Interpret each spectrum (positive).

Scan(title="S1", precursor=744.4933, precursorCharge="1+", msms={57.0686: 41, 91.0548: (18, "C7H7+"), 107.0828: 60, 120.9656: 59, 145.9977: (69, "C2H6NNaO3P+"), 164.0081: (177, "C2H8NNaO4P+"), 176.9931: (22, "C3H7NaO5P+"), 184.0734: 288, 279.9996: 19, 388.2634: (23, "C27H34NO+"), 390.2835: 12, 461.2025: 46, 462.2081: 22, 576.4929: 13, 581.4869: 30, 582.4938: 25, 583.5074: 17, 585.5218: 19, 603.4746: 48, 604.4701: 45, 605.4888: 25, 622.4869: 57, 701.4508: (263, "C39H67NaO7P+ loss of C2H5N"), 702.4509: 124, 703.4708: 65, 704.4728: (91, "C39H70NaO7P+•"), 744.4916: (1000, "C41H72NNaO7P+ (precursor)")})
Annotation: The ion is C41H72NNaO7P+. Likely class: Glycerophospholipids. Confidence 0.98. tR 14.2 min.

Scan(title="S2", precursor=744.4933, precursorCharge="1+", msms={55.0548: (130, "C4H7+"), 57.0692: (285, "C4H9+"), 60.0791: 74, 67.0549: (93, "C5H7+"), 69.0321: 107, 71.0841: 102, 79.0535: (226, "C6H7+"), 86.0946: 172, 91.0531: 103, 93.0689: (164, "C7H9+"), 94.0727: 75, 95.0858: (235, "C7H11+"), 97.1014: (77, "C7H13+"), 109.1008: (143, "C8H13+"), 110.1037: 94, 117.0681: 77, 120.9656: 758, 121.1007: (200, "C9H13+"), 124.9992: 112, 132.0875: 105, 145.9980: (193, "C2H6NNaO3P+"), 164.0076: (967, "C2H8NNaO4P+"), 176.9943: 132, 184.0727: 1000, 185.0728: 180, 185.1345: 168, 225.1608: 89, 279.2662: (247, "C17H36NaO+"), 280.2689: 135, 461.2037: (165, "C23H35NaO6P+"), 581.4946: (77, "C39H65O3+ loss of C2H7NNaO4P"), 603.4720: 210, 604.4833: 136, 605.4910: 181, 606.4904: 74, 701.4486: (186, "C39H67NaO7P+ loss of C2H5N")})
Annotation: The ion is C41H72NNaO7P+. Likely class: Glycerophospholipids. Confidence 0.98. tR 14.2 min.

Scan(title="S3", precursor=744.4933, precursorCharge="1+", msms={57.0689: (12, "C4H9+"), 69.0681: 32, 85.0996: 38, 86.0934: 24, 95.0842: 43, 96.0898: 48, 104.1054: 35, 120.9651: 39, 145.9979: (14, "C2H6NNaO3P+"), 164.0082: (246, "C2H8NNaO4P+"), 184.0731: 268, 185.0766: 60, 237.1613: 21, 359.2592: (84, "C23H35O3+"), 385.2741: (25, "C25H37O3+"), 386.2356: 14, 390.2739: (41, "C18H42NNaO4P+"), 399.2309: 16, 461.2048: (17, "C23H35NaO6P+"), 462.2095: 28, 581.4878: 15, 603.4733: (51, "C39H64NaO3+ loss of C2H8NO4P"), 604.4770: 21, 605.4876: 24, 621.4767: 32, 701.4543: (146, "C39H67NaO7P+ loss of C2H5N"), 702.4583: (101, "C39H68NaO7P+•"), 703.3230: 11, 703.4667: 22, 704.4654: 20, 744.4940: (1000, "C41H72NNaO7P+ (precursor)")})
Annotation: The ion is C41H72NNaO7P+. Confidence 0.98. tR 14.2 min.

Scan(title="S4", precursor=722.5123, precursorCharge="1+", msms={93.0691: (50, "C7H9+"), 107.0854: (46, "C8H11+"), 279.2685: (52, "C19H35O+"), 359.2577: (1000, "C23H35O3+"), 360.2611: 273, 361.2650: 63, 364.2614: 395, 365.2629: 109, 581.4902: 86, 582.4951: 68, 583.5089: (329, "C39H67O3+ loss of C2H6NO4P"), 584.5114: 177, 722.5099: (49, "C41H73NO7P+ (precursor)")})
Annotation: Ion C41H73NO7P+, likely [M+H]+ of C41H72NO7P; structure open. Likely class: Glycerophospholipids. Confidence 0.98. tR 14.2 min.

Scan(title="S5", precursor=722.5123, precursorCharge="1+", msms={57.0705: (51, "C4H9+"), 67.0553: 47, 95.0841: 54, 109.1013: (54, "C8H13+"), 117.0686: 43, 201.1639: (46, "C15H21+"), 279.2665: (50, "C19H35O+"), 359.2578: (1000, "C23H35O3+"), 360.2611: 382, 361.2672: 60, 364.2614: 482, 365.2639: 103, 581.4921: (107, "C39H65O3+ loss of C2H8NO4P"), 582.4960: 66, 583.5087: (307, "C39H67O3+ loss of C2H6NO4P"), 584.5117: 159, 722.5101: (98, "C41H73NO7P+ (precursor)")})
Annotation: Ion C41H73NO7P+, likely [M+H]+ of C41H72NO7P; structure open. Likely class: Glycerophospholipids. Confidence 0.98. tR 14.2 min.

Scan(title="S6", precursor=744.4933, precursorCharge="1+", msms={69.0333: (18, "C4H5O+"), 71.0480: 23, 81.0687: 39, 82.0722: 36, 95.0852: (17, "C7H11+"), 97.1000: 35, 105.0688: (38, "C8H9+"), 120.9658: 63, 123.1154: 35, 137.1332: (27, "C10H17+"), 145.9948: 67, 164.0085: (199, "C2H8NNaO4P+"), 184.0732: 425, 185.0768: 63, 186.0760: 22, 360.2619: (22, "C17H40NNaO3P+"), 381.2386: 23, 385.2727: 39, 461.2060: (26, "C23H35NaO6P+"), 581.4876: 32, 583.4979: 27, 603.4720: 61, 604.4788: 51, 605.4889: 60, 624.4948: 23, 701.4510: (237, "C39H67NaO7P+ loss of C2H5N"), 702.4549: 167, 703.4681: 77, 705.4651: 18, 744.4933: (1000, "C41H72NNaO7P+ (precursor)")})
Annotation: The ion is C41H72NNaO7P+. Likely class: Glycerophospholipids. Confidence 0.98. tR 14.2 min.

Scan(title="S7", precursor=736.5284, precursorCharge="1+", msms={55.0179: (135, "C3H3O+"), 55.0547: (398, "C4H7+"), 57.0339: (168, "C3H5O+"), 57.0700: (277, "C4H9+"), 65.0393: (98, "C5H5+"), 67.0543: (763, "C5H7+"), 68.0574: 98, 69.0323: 205, 69.0698: (121, "C5H9+"), 71.0486: (97, "C4H7O+"), 73.0279: (122, "C3H5O2+"), 77.0375: (112, "C6H5+"), 78.0410: 105, 79.0538: (652, "C6H7+"), 81.0700: (442, "C6H9+"), 82.0720: 72, 84.0818: 124, 86.0965: (151, "C5H12N+"), 91.0543: (605, "C7H7+"), 93.0690: (573, "C7H9+"), 95.0854: (369, "C7H11+"), 104.1119: 66, 105.0693: (278, "C8H9+"), 107.0840: 86, 117.0688: 98, 119.0851: (306, "C9H11+"), 124.9997: (136, "C2H6O4P+"), 129.0540: (97, "C6H9O3+"), 129.0681: 90, 131.0850: (212, "C10H11+"), 133.1012: (105, "C10H13+"), 135.1159: (78, "C10H15+"), 145.1009: (157, "C11H13+"), 155.0833: (83, "C5H16O3P+"), 184.0725: 1000, 280.2990: (226, "C19H38N+")})
Annotation: [M+H]+ of PC O-34:6, C42H74NO7P (rule-based lipid annotation). tR 14.3 min.

Scan(title="S8", precursor=744.4933, precursorCharge="1+", msms={69.0326: (44, "C4H5O+"), 69.0688: 49, 71.0837: 53, 85.1001: 35, 95.0838: 20, 96.0887: 23, 97.0655: (29, "C6H9O+"), 104.1060: (38, "C5H14NO+"), 109.0988: 43, 120.9650: 40, 133.1007: (45, "C10H13+"), 145.9978: (116, "C2H6NNaO3P+"), 147.1165: (25, "C11H15+"), 164.0075: (200, "C2H8NNaO4P+"), 184.0726: 491, 186.0767: 32, 367.3204: (23, "C23H43O3+"), 385.2702: 36, 386.2487: (60, "C27H32NO+"), 420.3239: 23, 461.2054: (80, "C23H35NaO6P+"), 504.2486: (27, "C25H40NNaO6P+"), 582.4913: 35, 584.5138: 37, 603.4726: 74, 701.4515: (195, "C39H67NaO7P+ loss of C2H5N"), 702.4559: (149, "C39H68NaO7P+•"), 703.4660: 101, 744.4938: (1000, "C41H72NNaO7P+ (precursor)")})
Annotation: The ion is C41H72NNaO7P+. Likely class: Glycerophospholipids. Confidence 0.98. tR 14.3 min.

Scan(title="S9", precursor=744.4933, precursorCharge="1+", msms={55.0543: (60, "C4H7+"), 57.0697: (225, "C4H9+"), 67.0543: (53, "C5H7+"), 69.0695: (172, "C5H9+"), 71.0862: (177, "C5H11+"), 81.0688: (68, "C6H9+"), 83.0858: (79, "C6H11+"), 85.1002: (247, "C6H13+"), 86.0962: (80, "C5H12N+"), 93.0687: 119, 95.0842: 156, 97.0658: 55, 104.1074: (101, "C5H14NO+"), 105.0691: (67, "C8H9+"), 107.0845: (93, "C8H11+"), 120.9659: 536, 121.1015: (71, "C9H13+"), 125.0951: (54, "C8H13O+"), 129.0689: (43, "C10H9+"), 137.0934: (43, "C7H14NaO+"), 145.9976: (103, "C2H6NNaO3P+"), 156.0847: 51, 159.1187: 46, 164.0081: (457, "C2H8NNaO4P+"), 166.0615: 53, 168.0761: 47, 184.0731: 1000, 279.2691: (133, "C19H35O+"), 401.2464: 56, 461.2065: (153, "C23H35NaO6P+"), 603.4760: 183, 604.4753: 104, 605.4906: 69, 701.4548: (109, "C39H67NaO7P+ loss of C2H5N"), 702.4577: 52, 703.4692: 80})
Annotation: The ion is C41H72NNaO7P+. Likely class: Glycerophospholipids. Confidence 0.98. tR 14.3 min.

Scan(title="S10", precursor=727.5742, precursorCharge="1+", msms={60.0802: (54, "C3H10N+"), 86.0964: (315, "C5H12N+"), 87.0990: 103, 124.9997: (304, "C2H6O4P+"), 184.0727: 1000, 185.0763: 98})
Annotation: [M+H]+ of SM 36:3;O2, C41H79N2O6P (rule-based lipid annotation). tR 14.3 min.

Scan(title="S11", precursor=722.5123, precursorCharge="1+", msms={107.0833: 52, 129.0538: (64, "C6H9O3+"), 184.0734: 83, 201.1656: 55, 202.1671: 43, 279.2672: (53, "C19H35O+"), 359.2577: (1000, "C23H35O3+"), 360.2609: 291, 361.2697: 96, 364.2622: 432, 365.2630: 163, 482.2687: (62, "C25H41NO6P+"), 581.4900: 77, 582.4932: 64, 583.5077: (432, "C39H67O3+ loss of C2H6NO4P"), 584.5119: 146, 722.5089: (71, "C41H73NO7P+ (precursor)")})
Annotation: The ion is C41H73NO7P+. Likely class: Glycerophospholipids. Confidence 1.00. tR 14.3 min.

Scan(title="S12", precursor=736.5284, precursorCharge="1+", msms={95.0841: 44, 184.0724: 441, 359.2580: (1000, "C23H35O3+"), 360.2612: 239, 378.2770: 445, 379.2792: 110, 380.2835: 51, 482.2645: (59, "C25H41NO6P+"), 595.5086: (86, "C40H67O3+ loss of C2H8NO4P"), 596.5096: 97, 736.5280: (80, "C42H75NO7P+ (precursor)")})
Annotation: The ion is C42H75NO7P+. Confidence 0.99. tR 14.4 min.

Scan(title="S13", precursor=736.5284, precursorCharge="1+", msms={55.0182: (112, "C3H3O+"), 55.0547: (289, "C4H7+"), 57.0336: (266, "C3H5O+"), 57.0698: (131, "C4H9+"), 60.0809: (91, "C3H10N+"), 67.0542: (528, "C5H7+"), 68.0577: 85, 69.0337: (143, "C4H5O+"), 69.0701: (186, "C5H9+"), 77.0387: (167, "C6H5+"), 79.0536: (538, "C6H7+"), 81.0696: (415, "C6H9+"), 83.0482: (61, "C5H7O+"), 83.0844: 122, 84.0878: 69, 85.1000: 61, 86.0968: (486, "C5H12N+"), 91.0540: (412, "C7H7+"), 93.0686: 407, 95.0849: (427, "C7H11+"), 97.0651: (116, "C6H9O+"), 97.1003: (91, "C7H13+"), 105.0696: (333, "C8H9+"), 107.0849: (303, "C8H11+"), 117.0698: (228, "C9H9+"), 119.0842: 199, 121.1018: (130, "C9H13+"), 125.0001: (316, "C2H6O4P+"), 131.0844: 208, 133.1013: (88, "C10H13+"), 143.0856: (83, "C11H11+"), 147.1155: 62, 150.0651: 71, 184.0726: 1000, 185.0770: 115, 280.2979: 324})
Annotation: Lipid: PC O-34:6 (C42H74NO7P, [M+H]+). tR 14.4 min.

Scan(title="S14", precursor=722.5123, precursorCharge="1+", msms={67.0541: (61, "C5H7+"), 71.0847: (72, "C5H11+"), 81.0703: (60, "C6H9+"), 91.0542: (44, "C7H7+"), 121.1009: (48, "C9H13+"), 184.0733: 118, 359.2578: (1000, "C23H35O3+"), 360.2610: 312, 361.2732: (245, "C23H37O3+"), 362.2766: 42, 364.2611: (570, "C18H39NO4P+"), 365.2646: 150, 581.4912: 106, 582.4943: 62, 583.5087: (365, "C39H67O3+ loss of C2H6NO4P"), 584.5112: 144, 722.5132: (45, "C41H73NO7P+ (precursor)")})
Annotation: The ion is C41H73NO7P+. Likely class: Glycerophospholipids. Confidence 1.00. tR 14.9 min.

Scan(title="S15", precursor=722.5123, precursorCharge="1+", msms={55.0545: (389, "C4H7+"), 57.0340: (652, "C3H5O+"), 57.0700: (1000, "C4H9+"), 67.0542: (790, "C5H7+"), 69.0698: (804, "C5H9+"), 71.0850: (539, "C5H11+"), 79.0535: (405, "C6H7+"), 81.0697: (228, "C6H9+"), 83.0860: (323, "C6H11+"), 85.0647: (217, "C5H9O+"), 85.1002: (255, "C6H13+"), 91.0546: (370, "C7H7+"), 93.0696: (968, "C7H9+"), 95.0852: (799, "C7H11+"), 105.0702: (228, "C8H9+"), 107.0855: (448, "C8H11+"), 117.0692: (476, "C9H9+"), 119.0858: (557, "C9H11+"), 121.1012: (312, "C9H13+"), 129.0549: (466, "C6H9O3+"), 131.0845: (414, "C10H11+"), 135.1162: (513, "C10H15+"), 147.1165: (423, "C11H15+"), 159.1161: (235, "C12H15+"), 161.1305: 181, 163.1473: (171, "C12H19+"), 169.0999: 161, 171.1168: (199, "C13H15+"), 173.1338: 166, 184.0728: 582, 266.2843: (582, "C18H36N+"), 279.2679: (347, "C19H35O+"), 359.2584: (339, "C23H35O3+"), 361.2740: (311, "C23H37O3+"), 364.2608: (596, "C18H39NO4P+"), 365.2661: 194})
Annotation: The ion is C41H73NO7P+. Likely class: Glycerophospholipids. Confidence 0.94. tR 15.2 min.

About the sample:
Source: Tunicata
MS platform: 6545 Q-TOF LC/MS
Preparation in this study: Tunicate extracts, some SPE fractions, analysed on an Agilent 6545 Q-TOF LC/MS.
Method: Agilent 6545 Q-TOF LC/MS
Material: tunicate
Dataset: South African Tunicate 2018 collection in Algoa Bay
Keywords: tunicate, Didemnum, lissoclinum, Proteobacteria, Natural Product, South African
